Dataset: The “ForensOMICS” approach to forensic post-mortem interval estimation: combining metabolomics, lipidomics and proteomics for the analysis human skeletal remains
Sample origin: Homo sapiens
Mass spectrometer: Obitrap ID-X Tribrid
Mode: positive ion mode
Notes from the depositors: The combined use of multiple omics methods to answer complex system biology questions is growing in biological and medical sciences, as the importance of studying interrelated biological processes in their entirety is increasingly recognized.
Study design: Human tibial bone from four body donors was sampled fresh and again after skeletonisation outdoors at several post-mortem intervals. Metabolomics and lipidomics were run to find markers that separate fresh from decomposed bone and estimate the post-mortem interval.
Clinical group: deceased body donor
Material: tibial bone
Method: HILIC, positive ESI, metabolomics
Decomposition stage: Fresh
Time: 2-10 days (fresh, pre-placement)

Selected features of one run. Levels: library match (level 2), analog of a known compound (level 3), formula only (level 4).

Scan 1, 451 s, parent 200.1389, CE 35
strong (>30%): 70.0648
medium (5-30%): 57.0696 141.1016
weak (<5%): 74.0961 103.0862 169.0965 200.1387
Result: Likely formula C9H17N3O2 ([M+H]+, ion C9H18N3O2+). Class: Carboxylic acids and derivatives.
Peak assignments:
200.1387: precursor
169.0965: C8H13N2O2+ (CH5N lost)
141.1016: C7H13N2O+ (C2H5NO lost)
70.0648: C4H8N+ (C5H10N2O2 lost)
57.0696: C4H9+ (C5H9N3O2 lost)
Structure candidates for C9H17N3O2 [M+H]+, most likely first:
CNC(=O)C(C)NC(=O)C1CCCN1 (in silico) (0.20)
not listed (0.80)

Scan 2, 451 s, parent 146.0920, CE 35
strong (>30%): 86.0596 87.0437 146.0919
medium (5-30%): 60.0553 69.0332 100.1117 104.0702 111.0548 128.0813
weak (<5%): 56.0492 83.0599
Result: [M+H]+ of 4-guanidinobutanoic acid (C5H11N3O2); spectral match. NC(N)=NCCCC(=O)O. Compound class: Carboxylic acids and derivatives.
Peak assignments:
146.0919: precursor
128.0813: C5H10N3O+ (H2O lost)
111.0548: C5H7N2O+ (H2O + NH3 lost)
104.0702: C4H10NO2+ (CH2N2 lost)
87.0437: C4H7O2+ (piece *CCCC(=O)O)
86.0596: C4H8NO+ (CH4N2O lost)
83.0599: C4H7N2+ (CH5NO2 lost)
69.0332: C4H5O+ (CH7N3O lost)

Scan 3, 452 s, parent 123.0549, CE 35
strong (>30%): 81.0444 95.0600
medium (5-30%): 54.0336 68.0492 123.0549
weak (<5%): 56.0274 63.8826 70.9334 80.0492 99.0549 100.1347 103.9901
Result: The ion is C6H7N2O+. Class: Azoles.
Peak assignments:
123.0549: precursor
95.0600: C5H7N2+ (CO lost)
81.0444: C4H5N2+ (C2H2O lost)
68.0492: C4H6N+ (C2HNO lost)
54.0336: C3H4N+ (C3H3NO lost)

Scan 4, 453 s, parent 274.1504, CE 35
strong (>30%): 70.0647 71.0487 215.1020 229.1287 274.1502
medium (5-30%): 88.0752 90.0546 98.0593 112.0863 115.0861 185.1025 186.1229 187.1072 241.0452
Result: Likely formula C10H19N5O4 ([M+H]+, ion C10H20N5O4+). Class: Carboxylic acids and derivatives.
Peak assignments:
274.1502: precursor
229.1287: C9H17N4O3+ (CH3NO lost)
215.1020: C9H15N2O4+ (CH5N3 lost)
187.1072: C8H15N2O3+ (C2H5N3O lost)
186.1229: C8H16N3O2+ (C2H4N2O2 lost)
185.1025: C7H13N4O2+ (C3H7NO2 lost)
115.0861: C5H11N2O+ (C5H9N3O3 lost)
112.0863: C5H10N3+ (C5H10N2O4 lost)
98.0593: C5H8NO+ (C5H12N4O3 lost)
90.0546: C3H8NO2+ (C7H12N4O2 lost)
88.0752: C4H10NO+ (C6H10N4O3 lost)
71.0487: C4H7O+
70.0647: C4H8N+

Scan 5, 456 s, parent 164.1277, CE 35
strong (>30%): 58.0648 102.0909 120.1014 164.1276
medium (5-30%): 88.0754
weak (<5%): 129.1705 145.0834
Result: The ion is C7H18NO3+. Class: Organonitrogen compounds.
Peak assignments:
164.1276: precursor
120.1014: C5H14NO2+ (C2H4O lost)
102.0909: C5H12NO+ (C2H6O2 lost)
88.0754: C4H10NO+ (C3H8O2 lost)
58.0648: C3H8N+ (C4H10O3 lost)

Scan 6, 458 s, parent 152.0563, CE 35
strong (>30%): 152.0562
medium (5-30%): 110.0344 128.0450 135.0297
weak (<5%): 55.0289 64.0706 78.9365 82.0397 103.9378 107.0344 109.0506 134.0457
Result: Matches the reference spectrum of guanine. Formula C5H5N5O, ion [M+H]+, structure c12[nH]cnc1[nH]c(N)nc2=O. Compound class: Organoheterocyclic compounds / Imidazopyrimidines.
Peak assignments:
152.0562: precursor
135.0297: C5H3N4O+ (NH3 lost)
134.0457: C5H4N5+ (H2O lost)
110.0344: C4H4N3O+ (CH2N2 lost)
109.0506: C4H5N4+ (HNCO lost)

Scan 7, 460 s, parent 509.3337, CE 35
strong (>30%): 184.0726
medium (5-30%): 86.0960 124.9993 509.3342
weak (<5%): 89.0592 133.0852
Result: The ion is C24H50N2O7P+.
Peak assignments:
509.3342: precursor
184.0726: C5H15NO4P+
124.9993: C2H6O4P+
86.0960: C5H12N+
Structure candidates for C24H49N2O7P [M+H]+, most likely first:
CCCCCCCCCCCCCCCC(=O)NC(COP(=O)([O-])OCC[N+](C)(C)C)C(=O)O (0.14)
not listed (0.86)

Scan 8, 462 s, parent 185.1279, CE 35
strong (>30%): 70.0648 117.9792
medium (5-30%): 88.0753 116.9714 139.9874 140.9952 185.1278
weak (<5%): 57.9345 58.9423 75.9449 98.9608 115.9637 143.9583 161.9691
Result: Likely formula C9H16N2O2 ([M+H]+, ion C9H17N2O2+). Class: Carboxylic acids and derivatives.
Peak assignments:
185.1278: precursor
88.0753: C4H10NO+ (C5H7NO lost)
70.0648: C4H8N+ (C5H9NO2 lost)
Structure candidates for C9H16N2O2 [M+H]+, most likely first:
morpholin-4-yl(pyrrolidin-2-yl)methanone, O=C(C1CCCN1)N1CCOCC1 (0.28)
not listed (0.72)

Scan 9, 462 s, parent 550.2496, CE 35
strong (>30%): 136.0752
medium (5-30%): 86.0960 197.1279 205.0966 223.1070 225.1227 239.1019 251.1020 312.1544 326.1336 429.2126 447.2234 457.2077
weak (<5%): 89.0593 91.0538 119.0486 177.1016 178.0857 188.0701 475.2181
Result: Likely formula C25H35N5O9 ([M+H]+, ion C25H36N5O9+). Class: Polypeptides.
Peak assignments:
326.1336: C14H20N3O6+
312.1544: C14H22N3O5+
251.1020: C12H15N2O4+
239.1019: C11H15N2O4+
225.1227: C11H17N2O3+
223.1070: C11H15N2O3+
205.0966: C11H13N2O2+
197.1279: C10H17N2O2+
136.0752: C8H10NO+
86.0960: C5H12N+
Structure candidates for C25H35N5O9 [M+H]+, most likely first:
CC(C)CC(NC(=O)C1CCC(=O)N1)C(=O)NC(CO)C(=O)NC(Cc1ccc(O)cc1)C(=O)NCC(=O)O (in silico) (0.12)
CCC(C)C(NC(=O)C1CCC(=O)N1)C(=O)NC(CO)C(=O)NC(Cc1ccc(O)cc1)C(=O)NCC(=O)O (in silico) (0.04)
not listed (0.84)

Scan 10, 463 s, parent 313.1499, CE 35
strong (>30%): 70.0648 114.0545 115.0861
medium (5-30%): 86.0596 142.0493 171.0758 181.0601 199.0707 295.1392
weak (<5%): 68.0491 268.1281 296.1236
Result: The ion is C13H21N4O5+. Class: Carboxylic acids and derivatives.
Peak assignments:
295.1392: C13H19N4O4+ (H2O lost)
199.0707: C8H11N2O4+ (C5H10N2O lost)
181.0601: C8H9N2O3+ (C5H12N2O2 lost)
171.0758: C7H11N2O3+ (C6H10N2O2 lost)
142.0493: C6H8NO3+ (C7H13N3O2 lost)
115.0861: C5H11N2O+ (C8H10N2O4 lost)
114.0545: C5H8NO2+ (C8H13N3O3 lost)
86.0596: C4H8NO+
70.0648: C4H8N+
68.0491: C4H6N+

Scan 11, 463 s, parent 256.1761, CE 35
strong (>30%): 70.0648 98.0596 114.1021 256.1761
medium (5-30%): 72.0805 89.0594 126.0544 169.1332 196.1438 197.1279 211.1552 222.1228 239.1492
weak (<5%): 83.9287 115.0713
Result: Likely formula C11H21N5O2 ([M+H]+, ion C11H22N5O2+). Class: Carboxylic acids and derivatives.
Peak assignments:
256.1761: precursor
239.1492: C11H19N4O2+ (NH3 lost)
211.1552: C10H19N4O+ (CH3NO lost)
197.1279: C10H17N2O2+ (CH5N3 lost)
196.1438: C10H18N3O+ (CH4N2O lost)
169.1332: C9H17N2O+ (C2H5N3O lost)
126.0544: C6H8NO2+ (C5H14N4 lost)
114.1021: C5H12N3+ (C6H10N2O2 lost)
98.0596: C5H8NO+ (C6H14N4O lost)
72.0805: C4H10N+ (C7H12N4O2 lost)
70.0648: C4H8N+ (C7H14N4O2 lost)
Structure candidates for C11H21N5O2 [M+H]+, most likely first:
NC(N)=NCCCCNC(=O)C1CCCN1C=O (0.34)
not listed (0.66)

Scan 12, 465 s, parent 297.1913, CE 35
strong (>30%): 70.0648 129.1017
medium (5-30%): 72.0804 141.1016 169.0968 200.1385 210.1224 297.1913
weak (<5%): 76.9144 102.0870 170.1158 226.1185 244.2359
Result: Likely formula C14H24N4O3 ([M+H]+, ion C14H25N4O3+). Class: Carboxylic acids and derivatives.
Peak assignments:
297.1913: precursor
210.1224: C10H16N3O2+ (C4H9NO lost)
200.1385: C9H18N3O2+ (C5H7NO lost)
169.0968: C8H13N2O2+ (C6H12N2O lost)
141.1016: C7H13N2O+ (C7H12N2O2 lost)
129.1017: C6H13N2O+ (C8H12N2O2 lost)
72.0804: C4H10N+
70.0648: C4H8N+

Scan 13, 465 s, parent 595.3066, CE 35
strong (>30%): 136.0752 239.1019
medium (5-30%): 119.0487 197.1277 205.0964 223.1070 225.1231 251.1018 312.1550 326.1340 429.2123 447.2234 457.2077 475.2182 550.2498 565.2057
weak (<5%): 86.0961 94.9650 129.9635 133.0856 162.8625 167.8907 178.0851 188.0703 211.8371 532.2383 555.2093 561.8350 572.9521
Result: Likely formula C27H39N5O9 ([M+NH4]+, ion C27H43N6O9+). Class: Polypeptides.
Peak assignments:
550.2498: C25H36N5O9+ (C2H7N lost)
532.2383: C25H34N5O8+ (C2H9NO lost)
429.2123: C22H29N4O5+ (C5H14N2O4 lost)
326.1340: C14H20N3O6+
251.1018: C12H15N2O4+
225.1231: C11H17N2O3+
223.1070: C11H15N2O3+
205.0964: C11H13N2O2+
197.1277: C10H17N2O2+
178.0851: C10H12NO2+
136.0752: C8H10NO+
119.0487: C8H7O+

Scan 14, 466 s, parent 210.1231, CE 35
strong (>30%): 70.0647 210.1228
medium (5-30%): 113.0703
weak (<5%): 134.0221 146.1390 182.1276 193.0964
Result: Likely formula C10H15N3O2 ([M+H]+, ion C10H16N3O2+).
Peak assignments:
210.1228: precursor
193.0964: C10H13N2O2+ (NH3 lost)
182.1276: C9H16N3O+ (CO lost)
113.0703: C5H9N2O+ (C5H7NO lost)
70.0647: C4H8N+ (C6H8N2O2 lost)

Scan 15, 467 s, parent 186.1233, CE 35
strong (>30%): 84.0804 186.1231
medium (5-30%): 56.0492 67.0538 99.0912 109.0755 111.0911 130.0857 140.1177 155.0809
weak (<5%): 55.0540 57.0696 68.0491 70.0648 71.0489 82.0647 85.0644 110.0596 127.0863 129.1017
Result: The ion is C8H16N3O2+. Class: Carboxylic acids and derivatives.
Peak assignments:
186.1231: precursor
155.0809: C7H11N2O2+ (CH5N lost)
140.1177: C7H14N3+ (CH2O2 lost)
130.0857: C6H12NO2+ (C2H4N2 lost)
111.0911: C6H11N2+ (C2H5NO2 lost)
109.0755: C6H9N2+ (C2H7NO2 lost)
99.0912: C5H11N2+ (C3H5NO2 lost)
84.0804: C5H10N+ (C3H6N2O2 lost)
82.0647: C5H8N+ (C3H8N2O2 lost)
67.0538: C5H7+ (C3H9N3O2 lost)
56.0492: C3H6N+ (C5H10N2O2 lost)

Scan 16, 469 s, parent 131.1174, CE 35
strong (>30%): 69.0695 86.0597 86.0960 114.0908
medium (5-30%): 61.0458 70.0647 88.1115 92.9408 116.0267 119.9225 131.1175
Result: Likely formula C6H14N2O ([M+H]+, ion C6H15N2O+). Class: Carboxylic acids and derivatives.
Peak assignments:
131.1175: precursor
114.0908: C6H12NO+ (NH3 lost)
88.1115: C5H14N+ (HNCO lost)
86.0960: C5H12N+ (CH3NO lost)
86.0597: C4H8NO+ (C2H7N lost)
70.0647: C4H8N+ (C2H7NO lost)
69.0695: C5H9+ (CH6N2O lost)
Structure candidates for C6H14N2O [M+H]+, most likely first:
N-(5-aminopentyl)formamide, NCCCCCNC=O (0.34)
not listed (0.66)

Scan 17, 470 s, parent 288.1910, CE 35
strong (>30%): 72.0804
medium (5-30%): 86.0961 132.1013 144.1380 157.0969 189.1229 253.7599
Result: Likely formula C13H25N3O4 ([M+H]+, ion C13H26N3O4+). Class: Polypeptides.
Peak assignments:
189.1229: C8H17N2O3+ (C5H9NO lost)
157.0969: C7H13N2O2+ (C6H13NO2 lost)
144.1380: C8H18NO+ (C5H8N2O3 lost)
132.1013: C6H14NO2+ (C7H12N2O2 lost)
86.0961: C5H12N+
72.0804: C4H10N+
Structure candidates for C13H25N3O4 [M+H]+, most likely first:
Val-Gly-Ile, CCC(C)C(NC(=O)CNC(=O)C(N)C(C)C)C(=O)O (0.36)
Val-Gly-Leu, CC(C)CC(NC(=O)CNC(=O)C(N)C(C)C)C(=O)O (0.09)
not listed (0.55)

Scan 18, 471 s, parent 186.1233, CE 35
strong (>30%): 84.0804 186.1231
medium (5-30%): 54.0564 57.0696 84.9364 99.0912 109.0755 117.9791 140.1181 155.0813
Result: Unknown.
